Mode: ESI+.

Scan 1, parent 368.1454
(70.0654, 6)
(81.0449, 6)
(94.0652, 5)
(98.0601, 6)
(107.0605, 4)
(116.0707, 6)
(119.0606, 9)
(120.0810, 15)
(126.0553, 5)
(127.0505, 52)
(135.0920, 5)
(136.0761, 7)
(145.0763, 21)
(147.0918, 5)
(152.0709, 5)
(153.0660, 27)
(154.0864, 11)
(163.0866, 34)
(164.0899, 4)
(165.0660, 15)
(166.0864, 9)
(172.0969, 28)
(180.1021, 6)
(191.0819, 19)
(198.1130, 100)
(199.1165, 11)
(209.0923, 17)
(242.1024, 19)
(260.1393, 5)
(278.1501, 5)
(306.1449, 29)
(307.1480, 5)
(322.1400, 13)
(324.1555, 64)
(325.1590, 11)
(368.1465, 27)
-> Ion C16H22N3O7+, likely [M+H]+ of C16H21N3O7; structure open. (p = 0.73). Elutes at 30 s.
Peak formulas, by exact mass: m/z 70.0654 C4H8N+; m/z 81.0449 C4H5N2+; m/z 94.0652 C6H8N+; m/z 98.0601 C5H8NO+; m/z 116.0707 C5H10NO2+; m/z 119.0606 C7H7N2+; m/z 120.0810 C8H10N+; m/z 126.0553 C6H8NO2+; m/z 127.0505 C5H7N2O2+; m/z 135.0920 C8H11N2+; m/z 136.0761 C8H10NO+; m/z 145.0763 C9H9N2+; m/z 147.0918 C9H11N2+; m/z 152.0709 C8H10NO2+; m/z 153.0660 C7H9N2O2+; m/z 154.0864 C8H12NO2+; m/z 163.0866 C9H11N2O+; m/z 165.0660 C8H9N2O2+; m/z 166.0864 C9H12NO2+; m/z 172.0969 C8H14NO3+; m/z 180.1021 C10H14NO2+; m/z 191.0819 C10H11N2O2+; m/z 198.1130 C10H16NO3+; m/z 209.0923 C10H13N2O3+; m/z 242.1024 C11H16NO5+; m/z 260.1393 C14H18N3O2+; m/z 278.1501 C14H20N3O3+ (C2H2O4 lost); m/z 306.1449 C15H20N3O4+ (CH2O3 lost); m/z 322.1400 C15H20N3O5+ (CH2O2 lost); m/z 324.1555 C15H22N3O5+ (CO2 lost); m/z 368.1465 C16H22N3O7+ precursor

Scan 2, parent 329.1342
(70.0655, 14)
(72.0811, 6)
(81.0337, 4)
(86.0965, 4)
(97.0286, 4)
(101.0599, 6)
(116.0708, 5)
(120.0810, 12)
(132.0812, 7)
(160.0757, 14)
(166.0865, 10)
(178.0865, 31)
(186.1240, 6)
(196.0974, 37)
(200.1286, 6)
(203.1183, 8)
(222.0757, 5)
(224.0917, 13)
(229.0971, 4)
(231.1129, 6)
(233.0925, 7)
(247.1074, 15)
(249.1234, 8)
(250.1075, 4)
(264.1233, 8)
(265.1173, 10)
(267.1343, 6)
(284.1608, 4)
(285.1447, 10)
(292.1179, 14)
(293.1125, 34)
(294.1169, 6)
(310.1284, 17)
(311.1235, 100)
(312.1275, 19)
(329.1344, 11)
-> Ion C14H21N2O7+, likely [M+H]+ of C14H20N2O7; structure open. (p = 0.94). Elutes at 35 s.
Peak formulas, by exact mass: m/z 70.0655 C4H8N+; m/z 72.0811 C4H10N+; m/z 81.0337 C5H5O+; m/z 86.0965 C5H12N+; m/z 97.0286 C5H5O2+; m/z 101.0599 C5H9O2+; m/z 116.0708 C5H10NO2+; m/z 120.0810 C8H10N+; m/z 132.0812 C9H10N+; m/z 160.0757 C10H10NO+; m/z 166.0865 C9H12NO2+; m/z 178.0865 C10H12NO2+; m/z 196.0974 C10H14NO3+; m/z 200.1286 C10H18NO3+; m/z 203.1183 C12H15N2O+; m/z 222.0757 C11H12NO4+; m/z 224.0917 C11H14NO4+; m/z 229.0971 C13H13N2O2+; m/z 231.1129 C13H15N2O2+ (CH6O5 lost); m/z 233.0925 C12H13N2O3+ (C2H8O4 lost); m/z 247.1074 C13H15N2O3+ (CH6O4 lost); m/z 249.1234 C13H17N2O3+ (CH4O4 lost); m/z 250.1075 C13H16NO4+ (CH5NO3 lost); m/z 267.1343 C13H19N2O4+ (CH2O3 lost); m/z 285.1447 C13H21N2O5+ (CO2 lost); m/z 293.1125 C14H17N2O5+ (2 H2O lost); m/z 311.1235 C14H19N2O6+ (H2O lost); m/z 329.1344 C14H21N2O7+ precursor

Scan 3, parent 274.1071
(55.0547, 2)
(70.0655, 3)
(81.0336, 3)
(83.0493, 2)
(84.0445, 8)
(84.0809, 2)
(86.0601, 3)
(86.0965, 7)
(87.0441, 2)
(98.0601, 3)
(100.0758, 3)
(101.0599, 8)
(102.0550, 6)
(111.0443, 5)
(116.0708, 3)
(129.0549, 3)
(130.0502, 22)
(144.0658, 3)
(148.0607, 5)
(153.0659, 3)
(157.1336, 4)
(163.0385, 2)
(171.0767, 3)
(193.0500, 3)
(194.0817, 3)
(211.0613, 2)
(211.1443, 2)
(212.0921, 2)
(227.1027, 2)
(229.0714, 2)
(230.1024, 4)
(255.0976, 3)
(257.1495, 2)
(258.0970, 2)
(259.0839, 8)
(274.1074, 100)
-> Ion formula probably C15H16NO4+. (p = 0.60). Elutes at 39 s.
Peak formulas, by exact mass: m/z 55.0547 C4H7+; m/z 70.0655 C4H8N+; m/z 81.0336 C5H5O+; m/z 83.0493 C5H7O+; m/z 84.0445 C4H6NO+; m/z 84.0809 C5H10N+; m/z 86.0601 C4H8NO+; m/z 87.0441 C4H7O2+; m/z 98.0601 C5H8NO+; m/z 100.0758 C5H10NO+; m/z 101.0599 C5H9O2+; m/z 102.0550 C4H8NO2+; m/z 111.0443 C6H7O2+; m/z 116.0708 C5H10NO2+; m/z 129.0549 C6H9O3+; m/z 130.0502 C5H8NO3+; m/z 144.0658 C6H10NO3+; m/z 148.0607 C5H10NO4+; m/z 163.0385 C9H7O3+; m/z 193.0500 C10H9O4+ (C5H7N lost); m/z 194.0817 C10H12NO3+ (C5H4O lost); m/z 259.0839 C14H13NO4+•; m/z 274.1074 C15H16NO4+ precursor

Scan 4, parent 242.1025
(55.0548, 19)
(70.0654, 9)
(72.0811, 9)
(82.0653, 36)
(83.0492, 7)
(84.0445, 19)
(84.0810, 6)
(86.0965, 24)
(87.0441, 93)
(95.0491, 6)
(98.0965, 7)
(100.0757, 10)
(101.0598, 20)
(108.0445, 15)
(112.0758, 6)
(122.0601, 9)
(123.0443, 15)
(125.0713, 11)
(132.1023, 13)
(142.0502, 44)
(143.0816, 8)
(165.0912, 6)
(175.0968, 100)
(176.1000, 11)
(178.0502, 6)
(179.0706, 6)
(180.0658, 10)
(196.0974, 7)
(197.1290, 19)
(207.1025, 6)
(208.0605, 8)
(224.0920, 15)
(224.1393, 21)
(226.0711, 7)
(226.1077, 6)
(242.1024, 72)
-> Ion formula probably C11H16NO5+. (p = 0.83). Elutes at 40 s.
Peak formulas, by exact mass: m/z 55.0548 C4H7+; m/z 70.0654 C4H8N+; m/z 72.0811 C4H10N+; m/z 82.0653 C5H8N+; m/z 83.0492 C5H7O+; m/z 84.0445 C4H6NO+; m/z 84.0810 C5H10N+; m/z 86.0965 C5H12N+; m/z 87.0441 C4H7O2+; m/z 95.0491 C6H7O+; m/z 98.0965 C6H12N+; m/z 100.0757 C5H10NO+; m/z 101.0598 C5H9O2+; m/z 108.0445 C6H6NO+; m/z 112.0758 C6H10NO+; m/z 122.0601 C7H8NO+; m/z 123.0443 C7H7O2+; m/z 142.0502 C6H8NO3+; m/z 165.0912 C10H13O2+ (CH3NO3 lost); m/z 175.0968 C8H15O4+ (C3HNO lost); m/z 178.0502 C9H8NO3+ (C2H8O2 lost); m/z 179.0706 C10H11O3+ (CH5NO2 lost); m/z 180.0658 C9H10NO3+ (C2H6O2 lost); m/z 196.0974 C10H14NO3+ (CH2O2 lost); m/z 208.0605 C10H10NO4+ (CH6O lost); m/z 224.0920 C11H14NO4+ (H2O lost); m/z 226.0711 C10H12NO5+ (CH4 lost); m/z 242.1024 C11H16NO5+ precursor

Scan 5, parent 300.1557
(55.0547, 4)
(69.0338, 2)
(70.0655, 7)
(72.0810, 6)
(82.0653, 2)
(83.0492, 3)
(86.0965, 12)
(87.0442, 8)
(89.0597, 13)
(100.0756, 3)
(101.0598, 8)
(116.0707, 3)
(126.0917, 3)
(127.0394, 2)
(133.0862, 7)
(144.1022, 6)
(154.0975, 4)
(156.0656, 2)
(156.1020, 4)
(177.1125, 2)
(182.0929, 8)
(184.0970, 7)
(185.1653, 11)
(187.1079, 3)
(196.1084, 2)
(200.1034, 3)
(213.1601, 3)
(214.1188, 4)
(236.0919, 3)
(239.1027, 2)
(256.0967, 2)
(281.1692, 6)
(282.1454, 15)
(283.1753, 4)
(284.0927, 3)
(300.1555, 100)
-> Ion formula probably C13H22N3O5+. (p = 0.77). Elutes at 45 s.
Peak formulas, by exact mass: m/z 55.0547 C4H7+; m/z 69.0338 C4H5O+; m/z 70.0655 C4H8N+; m/z 72.0810 C4H10N+; m/z 82.0653 C5H8N+; m/z 83.0492 C5H7O+; m/z 86.0965 C5H12N+; m/z 87.0442 C4H7O2+; m/z 89.0597 C4H9O2+; m/z 100.0756 C5H10NO+; m/z 101.0598 C5H9O2+; m/z 116.0707 C5H10NO2+; m/z 126.0917 C7H12NO+; m/z 127.0394 C6H7O3+; m/z 133.0862 C6H13O3+; m/z 144.1022 C7H14NO2+; m/z 154.0975 C7H12N3O+; m/z 156.0656 C7H10NO3+; m/z 156.1020 C8H14NO2+; m/z 177.1125 C8H17O4+; m/z 182.0929 C8H12N3O2+; m/z 184.0970 C9H14NO3+; m/z 185.1653 C10H21N2O+; m/z 187.1079 C8H15N2O3+; m/z 196.1084 C9H14N3O2+; m/z 200.1034 C8H14N3O3+; m/z 213.1601 C11H21N2O2+ (C2HNO3 lost); m/z 214.1188 C9H16N3O3+ (C4H6O2 lost); m/z 236.0919 C12H14NO4+ (CH8N2O lost); m/z 239.1027 C11H15N2O4+ (C2H7NO lost); m/z 282.1454 C13H20N3O4+ (H2O lost); m/z 300.1555 C13H22N3O5+ precursor

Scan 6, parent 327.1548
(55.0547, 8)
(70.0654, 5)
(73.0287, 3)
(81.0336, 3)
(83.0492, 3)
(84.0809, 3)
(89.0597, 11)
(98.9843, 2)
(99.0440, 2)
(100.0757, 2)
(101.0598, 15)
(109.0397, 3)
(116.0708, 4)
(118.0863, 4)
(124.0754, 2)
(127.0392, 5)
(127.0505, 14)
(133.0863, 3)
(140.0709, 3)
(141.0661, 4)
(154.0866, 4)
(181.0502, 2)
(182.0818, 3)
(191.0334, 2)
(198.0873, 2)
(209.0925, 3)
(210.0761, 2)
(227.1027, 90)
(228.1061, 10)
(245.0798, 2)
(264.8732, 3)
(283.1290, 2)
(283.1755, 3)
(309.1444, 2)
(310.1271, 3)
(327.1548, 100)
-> Ion formula probably C15H23N2O6+. (p = 0.73). Elutes at 45 s.
Peak formulas, by exact mass: m/z 55.0547 C4H7+; m/z 70.0654 C4H8N+; m/z 89.0597 C4H9O2+; m/z 101.0598 C5H9O2+; m/z 116.0708 C5H10NO2+; m/z 118.0863 C5H12NO2+; m/z 127.0392 C6H7O3+; m/z 127.0505 C5H7N2O2+; m/z 141.0661 C6H9N2O2+; m/z 227.1027 C10H15N2O4+; m/z 327.1548 C15H23N2O6+ precursor

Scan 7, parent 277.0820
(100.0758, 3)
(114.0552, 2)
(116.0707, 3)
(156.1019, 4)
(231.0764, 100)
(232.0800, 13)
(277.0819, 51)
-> Ion C13H13N2O5+, likely [M+H]+ of C13H12N2O5; structure open. (p = 0.70). Elutes at 46 s.
Peak formulas, by exact mass: m/z 231.0764 C12H11N2O3+ (CH2O2 lost); m/z 277.0819 C13H13N2O5+ precursor

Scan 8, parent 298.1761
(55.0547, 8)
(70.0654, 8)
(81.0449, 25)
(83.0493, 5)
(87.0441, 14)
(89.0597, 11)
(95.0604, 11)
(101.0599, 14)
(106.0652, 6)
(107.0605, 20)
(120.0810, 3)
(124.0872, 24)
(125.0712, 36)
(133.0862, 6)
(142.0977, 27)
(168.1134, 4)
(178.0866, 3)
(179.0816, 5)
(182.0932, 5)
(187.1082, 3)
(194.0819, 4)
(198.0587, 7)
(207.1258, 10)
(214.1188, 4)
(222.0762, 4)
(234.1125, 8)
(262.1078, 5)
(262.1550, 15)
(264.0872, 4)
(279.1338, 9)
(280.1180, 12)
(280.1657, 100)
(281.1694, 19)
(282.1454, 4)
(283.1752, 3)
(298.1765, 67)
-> Ion C14H24N3O4+, likely [M+H]+ of C14H23N3O4; structure open. Class: Fatty Acyls. (p = 0.89). Elutes at 47 s.
Chance of each structure for C14H23N3O4 [M+H]+: O=C(O)CCCCCCC(=O)NC(CO)Cc1cnc[nH]1 (in silico): 0.20; not listed: 0.80
Peak formulas, by exact mass: m/z 55.0547 C4H7+; m/z 70.0654 C4H8N+; m/z 81.0449 C4H5N2+; m/z 87.0441 C4H7O2+; m/z 95.0604 C5H7N2+; m/z 101.0599 C5H9O2+; m/z 106.0652 C7H8N+; m/z 107.0605 C6H7N2+; m/z 124.0872 C6H10N3+; m/z 125.0712 C6H9N2O+; m/z 142.0977 C6H12N3O+; m/z 179.0816 C9H11N2O2+; m/z 182.0932 C8H12N3O2+; m/z 194.0819 C10H12NO3+; m/z 207.1258 C12H17NO2+•; m/z 214.1188 C9H16N3O3+ (C5H8O lost); m/z 234.1125 C13H16NO3+ (CH8N2O lost); m/z 262.1550 C14H20N3O2+ (2 H2O lost); m/z 280.1657 C14H22N3O3+ (H2O lost); m/z 298.1765 C14H24N3O4+ precursor

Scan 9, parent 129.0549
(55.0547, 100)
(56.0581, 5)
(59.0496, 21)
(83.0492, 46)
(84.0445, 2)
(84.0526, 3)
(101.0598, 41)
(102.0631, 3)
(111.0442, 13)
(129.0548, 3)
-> The ion is C6H9O3+. Class: Lactones. Possibly formed in the source. (p = 1.00). Elutes at 50 s.
Peak formulas, by exact mass: m/z 55.0547 C4H7+ (C2H2O3 lost); m/z 59.0496 C3H7O+ (C3H2O2 lost); m/z 83.0492 C5H7O+ (CH2O2 lost); m/z 101.0598 C5H9O2+ (CO lost); m/z 111.0442 C6H7O2+ (H2O lost); m/z 129.0548 C6H9O3+ precursor

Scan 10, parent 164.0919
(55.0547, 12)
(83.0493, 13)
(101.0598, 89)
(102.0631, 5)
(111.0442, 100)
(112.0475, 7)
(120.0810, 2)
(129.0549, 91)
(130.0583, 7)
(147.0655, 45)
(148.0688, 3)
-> The ion is C6H14NO4+. (p = 1.00). Elutes at 53 s.
Peak formulas, by exact mass: m/z 55.0547 C4H7+; m/z 83.0493 C5H7O+ (CH7NO3 lost); m/z 101.0598 C5H9O2+ (CH5NO2 lost); m/z 111.0442 C6H7O2+ (2 H2O + NH3 lost); m/z 129.0549 C6H9O3+ (H2O + NH3 lost); m/z 147.0655 C6H11O4+ (NH3 lost)

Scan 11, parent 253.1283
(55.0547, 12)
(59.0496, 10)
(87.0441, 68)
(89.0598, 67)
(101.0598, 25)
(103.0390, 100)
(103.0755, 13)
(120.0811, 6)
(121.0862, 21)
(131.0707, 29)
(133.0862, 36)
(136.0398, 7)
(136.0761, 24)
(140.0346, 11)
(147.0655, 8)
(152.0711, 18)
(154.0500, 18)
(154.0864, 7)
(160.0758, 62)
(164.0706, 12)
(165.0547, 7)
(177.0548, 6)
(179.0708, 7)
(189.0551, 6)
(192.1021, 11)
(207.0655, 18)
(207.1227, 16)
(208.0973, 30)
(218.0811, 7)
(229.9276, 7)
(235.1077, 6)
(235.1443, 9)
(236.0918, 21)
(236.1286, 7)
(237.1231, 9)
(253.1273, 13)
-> Ion C10H21O7+, likely [M+H]+ of C10H20O7; structure open. (p = 0.95). Elutes at 64 s.
Peak formulas, by exact mass: m/z 55.0547 C4H7+; m/z 59.0496 C3H7O+; m/z 87.0441 C4H7O2+; m/z 89.0598 C4H9O2+; m/z 101.0598 C5H9O2+; m/z 103.0390 C4H7O3+; m/z 103.0755 C5H11O2+; m/z 121.0862 C5H13O3+; m/z 131.0707 C6H11O3+; m/z 133.0862 C6H13O3+; m/z 147.0655 C6H11O4+; m/z 165.0547 C9H9O3+ (CH12O4 lost); m/z 207.1227 C9H19O5+ (CH2O2 lost); m/z 253.1273 C10H21O7+ precursor

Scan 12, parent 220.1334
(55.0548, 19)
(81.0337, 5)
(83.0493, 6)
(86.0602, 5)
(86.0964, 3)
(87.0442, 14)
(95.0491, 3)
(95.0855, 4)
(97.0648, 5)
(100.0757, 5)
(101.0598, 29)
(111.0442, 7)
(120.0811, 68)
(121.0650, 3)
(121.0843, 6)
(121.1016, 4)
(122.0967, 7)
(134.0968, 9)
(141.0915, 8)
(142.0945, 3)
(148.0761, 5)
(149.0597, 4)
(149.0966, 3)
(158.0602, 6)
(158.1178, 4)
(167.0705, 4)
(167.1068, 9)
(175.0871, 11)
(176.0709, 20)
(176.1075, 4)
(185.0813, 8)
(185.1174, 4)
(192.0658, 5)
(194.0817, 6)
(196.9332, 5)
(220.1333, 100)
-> The ion is C13H18NO2+. (p = 0.93). Elutes at 68 s.
Peak formulas, by exact mass: m/z 55.0548 C4H7+; m/z 81.0337 C5H5O+; m/z 83.0493 C5H7O+; m/z 86.0602 C4H8NO+; m/z 86.0964 C5H12N+; m/z 87.0442 C4H7O2+; m/z 95.0491 C6H7O+; m/z 95.0855 C7H11+; m/z 97.0648 C6H9O+; m/z 100.0757 C5H10NO+; m/z 101.0598 C5H9O2+; m/z 111.0442 C6H7O2+; m/z 120.0811 C8H10N+; m/z 121.0650 C8H9O+ (C5H9NO lost); m/z 121.1016 C9H13+ (C4H5NO2 lost); m/z 122.0967 C8H12N+ (C5H6O2 lost); m/z 134.0968 C9H12N+ (C4H6O2 lost); m/z 141.0915 C8H13O2+ (C5H5N lost); m/z 148.0761 C9H10NO+ (C4H8O lost); m/z 149.0597 C9H9O2+ (C4H9N lost); m/z 149.0966 C10H13O+ (C3H5NO lost); m/z 158.0602 C10H8NO+ (C3H10O lost); m/z 167.1068 C10H15O2+ (C3H3N lost); m/z 176.0709 C10H10NO2+ (C3H8 lost); m/z 176.1075 C11H14NO+ (C2H4O lost); m/z 220.1333 C13H18NO2+ precursor

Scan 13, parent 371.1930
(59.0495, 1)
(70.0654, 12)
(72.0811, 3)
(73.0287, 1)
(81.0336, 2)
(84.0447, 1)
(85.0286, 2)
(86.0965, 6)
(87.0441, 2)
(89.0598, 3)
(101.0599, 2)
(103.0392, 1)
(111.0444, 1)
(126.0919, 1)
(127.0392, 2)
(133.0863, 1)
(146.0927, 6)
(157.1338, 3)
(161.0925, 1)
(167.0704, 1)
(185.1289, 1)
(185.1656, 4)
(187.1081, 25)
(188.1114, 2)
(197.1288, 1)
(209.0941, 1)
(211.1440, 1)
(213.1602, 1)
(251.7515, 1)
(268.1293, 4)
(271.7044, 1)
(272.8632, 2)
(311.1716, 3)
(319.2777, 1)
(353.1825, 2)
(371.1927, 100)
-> Ion formula probably C16H27N4O6+. (p = 0.64). Elutes at 72 s.
Peak formulas, by exact mass: m/z 70.0654 C4H8N+; m/z 72.0811 C4H10N+; m/z 73.0287 C3H5O2+; m/z 81.0336 C5H5O+; m/z 85.0286 C4H5O2+; m/z 86.0965 C5H12N+; m/z 87.0441 C4H7O2+; m/z 89.0598 C4H9O2+; m/z 101.0599 C5H9O2+; m/z 103.0392 C4H7O3+; m/z 111.0444 C6H7O2+; m/z 126.0919 C7H12NO+; m/z 127.0392 C6H7O3+; m/z 133.0863 C6H13O3+; m/z 146.0927 C5H12N3O2+; m/z 157.1338 C8H17N2O+; m/z 161.0925 C6H13N2O3+; m/z 167.0704 C9H11O3+; m/z 185.1289 C9H17N2O2+; m/z 185.1656 C10H21N2O+; m/z 187.1081 C8H15N2O3+; m/z 211.1440 C11H19N2O2+; m/z 213.1602 C11H21N2O2+; m/z 268.1293 C12H18N3O4+; m/z 311.1716 C14H23N4O4+ (C2H4O2 lost); m/z 353.1825 C16H25N4O5+ (H2O lost); m/z 371.1927 C16H27N4O6+ precursor

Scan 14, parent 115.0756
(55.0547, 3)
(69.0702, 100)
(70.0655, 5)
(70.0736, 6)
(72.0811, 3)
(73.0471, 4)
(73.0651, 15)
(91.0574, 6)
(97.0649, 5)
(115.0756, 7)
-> Ion C6H11O2+, likely [M+H]+ of C6H10O2; structure open. Class: Lactones. (p = 0.99). Elutes at 73 s.
Chance of each structure for C6H10O2 [M+H]+: Caprolactone, O=C1CCCCCO1: 0.31; 5-Hexanolide, CC1CCCC(=O)O1: 0.05; Gamma-Caprolactone, CCC1CCC(=O)O1: 0.04; not listed: 0.60
Peak formulas, by exact mass: m/z 69.0702 C5H9+ (CH2O2 lost); m/z 73.0651 C4H9O+ (C2H2O lost); m/z 97.0649 C6H9O+ (H2O lost); m/z 115.0756 C6H11O2+ precursor

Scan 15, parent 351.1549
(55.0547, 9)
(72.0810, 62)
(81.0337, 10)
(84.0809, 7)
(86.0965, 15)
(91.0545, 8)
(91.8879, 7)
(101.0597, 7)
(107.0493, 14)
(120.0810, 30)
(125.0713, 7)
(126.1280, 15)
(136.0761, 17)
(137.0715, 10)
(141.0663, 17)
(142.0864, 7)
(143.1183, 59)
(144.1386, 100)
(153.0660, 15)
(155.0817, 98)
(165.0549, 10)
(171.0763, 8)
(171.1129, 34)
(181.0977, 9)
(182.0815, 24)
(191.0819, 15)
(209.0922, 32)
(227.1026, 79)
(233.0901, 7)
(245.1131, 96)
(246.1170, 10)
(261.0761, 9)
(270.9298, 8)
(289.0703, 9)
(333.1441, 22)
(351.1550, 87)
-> Ion formula probably C17H23N2O6+. (p = 0.84). Elutes at 78 s.
Peak formulas, by exact mass: m/z 55.0547 C4H7+; m/z 72.0810 C4H10N+; m/z 81.0337 C5H5O+; m/z 84.0809 C5H10N+; m/z 86.0965 C5H12N+; m/z 91.0545 C7H7+; m/z 101.0597 C5H9O2+; m/z 107.0493 C7H7O+; m/z 120.0810 C8H10N+; m/z 125.0713 C6H9N2O+; m/z 126.1280 C8H16N+; m/z 136.0761 C8H10NO+; m/z 137.0715 C7H9N2O+; m/z 141.0663 C6H9N2O2+; m/z 142.0864 C7H12NO2+; m/z 143.1183 C7H15N2O+; m/z 144.1386 C8H18NO+; m/z 153.0660 C7H9N2O2+; m/z 155.0817 C7H11N2O2+; m/z 165.0549 C9H9O3+; m/z 171.0763 C7H11N2O3+; m/z 171.1129 C8H15N2O2+; m/z 181.0977 C9H13N2O2+; m/z 182.0815 C9H12NO3+; m/z 191.0819 C10H11N2O2+; m/z 209.0922 C10H13N2O3+; m/z 227.1026 C10H15N2O4+; m/z 245.1131 C10H17N2O5+; m/z 261.0761 C14H13O5+ (C3H10N2O lost); m/z 333.1441 C17H21N2O5+ (H2O lost); m/z 351.1550 C17H23N2O6+ precursor

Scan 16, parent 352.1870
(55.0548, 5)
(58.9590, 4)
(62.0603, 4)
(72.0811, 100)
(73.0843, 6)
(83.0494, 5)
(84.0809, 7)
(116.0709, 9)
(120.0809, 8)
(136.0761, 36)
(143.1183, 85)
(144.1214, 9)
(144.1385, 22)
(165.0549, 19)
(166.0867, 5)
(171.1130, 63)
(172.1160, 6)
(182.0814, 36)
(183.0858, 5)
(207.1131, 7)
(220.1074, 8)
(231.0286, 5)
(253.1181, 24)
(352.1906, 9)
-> Ion C17H26N3O5+, likely [M+H]+ of C17H25N3O5; structure open. Class: Polypeptides. (p = 0.96). Elutes at 87 s.
Chance of each structure for C17H25N3O5 [M+H]+: Ala-Val-Tyr, CC(N)C(=O)NC(C(=O)NC(Cc1ccc(O)cc1)C(=O)O)C(C)C: 0.51; Val-Ala-Tyr, CC(NC(=O)C(N)C(C)C)C(=O)NC(Cc1ccc(O)cc1)C(=O)O: 0.10; Gly-Leu-Tyr, CC(C)CC(NC(=O)CN)C(=O)NC(Cc1ccc(O)cc1)C(=O)O: 0.08; not listed: 0.31
Peak formulas, by exact mass: m/z 55.0548 C4H7+; m/z 62.0603 C2H8NO+; m/z 72.0811 C4H10N+; m/z 83.0494 C5H7O+; m/z 84.0809 C5H10N+; m/z 116.0709 C5H10NO2+; m/z 120.0809 C8H10N+; m/z 136.0761 C8H10NO+; m/z 143.1183 C7H15N2O+; m/z 144.1385 C8H18NO+; m/z 165.0549 C9H9O3+; m/z 166.0867 C9H12NO2+; m/z 171.1130 C8H15N2O2+; m/z 182.0814 C9H12NO3+; m/z 207.1131 C11H15N2O2+; m/z 220.1074 C11H14N3O2+; m/z 253.1181 C12H17N2O4+ (C5H9NO lost); m/z 352.1906 C17H26N3O5+ precursor

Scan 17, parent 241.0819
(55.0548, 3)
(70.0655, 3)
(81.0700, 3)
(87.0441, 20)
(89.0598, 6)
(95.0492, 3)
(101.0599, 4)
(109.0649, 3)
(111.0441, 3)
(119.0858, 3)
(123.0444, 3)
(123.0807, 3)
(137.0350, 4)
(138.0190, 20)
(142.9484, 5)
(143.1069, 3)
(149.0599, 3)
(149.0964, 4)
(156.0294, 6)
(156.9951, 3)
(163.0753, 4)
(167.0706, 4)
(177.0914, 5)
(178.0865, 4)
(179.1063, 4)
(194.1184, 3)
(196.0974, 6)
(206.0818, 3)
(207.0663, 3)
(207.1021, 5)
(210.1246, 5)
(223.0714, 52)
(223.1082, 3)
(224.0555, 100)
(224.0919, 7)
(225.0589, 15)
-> Ion C10H13N2O5+, likely [M+H]+ of C10H12N2O5; structure open. (p = 0.84). Elutes at 103 s.
Peak formulas, by exact mass: m/z 87.0441 C4H7O2+; m/z 89.0598 C4H9O2+; m/z 101.0599 C5H9O2+; m/z 138.0190 C6H4NO3+; m/z 156.0294 C6H6NO4+ (C4H7NO lost); m/z 167.0706 C9H11O3+ (CH2N2O2 lost); m/z 223.0714 C10H11N2O4+ (H2O lost); m/z 224.0555 C10H10NO5+ (NH3 lost)

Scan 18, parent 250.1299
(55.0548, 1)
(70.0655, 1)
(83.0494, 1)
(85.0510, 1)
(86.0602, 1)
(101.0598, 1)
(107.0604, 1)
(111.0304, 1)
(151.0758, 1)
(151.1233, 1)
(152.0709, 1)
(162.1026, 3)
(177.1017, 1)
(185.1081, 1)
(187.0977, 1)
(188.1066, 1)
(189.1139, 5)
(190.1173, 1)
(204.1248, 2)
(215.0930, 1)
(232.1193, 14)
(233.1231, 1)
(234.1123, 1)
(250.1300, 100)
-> Ion C11H16N5O2+, likely [M+H]+ of C11H15N5O2; structure open. (p = 0.94). Elutes at 107 s.
Peak formulas, by exact mass: m/z 55.0548 C4H7+; m/z 70.0655 C4H8N+; m/z 86.0602 C4H8NO+; m/z 101.0598 C5H9O2+; m/z 107.0604 C6H7N2+; m/z 151.1233 C9H15N2+ (C2HN3O2 lost); m/z 152.0709 C8H10NO2+ (C3H6N4 lost); m/z 162.1026 C9H12N3+ (C2H4N2O2 lost); m/z 187.0977 C10H11N4+ (CH5NO2 lost); m/z 189.1139 C10H13N4+ (CH3NO2 lost); m/z 204.1248 C10H14N5+ (CH2O2 lost); m/z 215.0930 C11H11N4O+ (H2O + NH3 lost); m/z 232.1193 C11H14N5O+ (H2O lost); m/z 250.1300 C11H16N5O2+ precursor

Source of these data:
Species: Homo sapiens
Mass spectrometer: Q Exactive
Study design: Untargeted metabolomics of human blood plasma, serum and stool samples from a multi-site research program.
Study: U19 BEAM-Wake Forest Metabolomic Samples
Keywords: Serum, Plasma, Fecal
Accession: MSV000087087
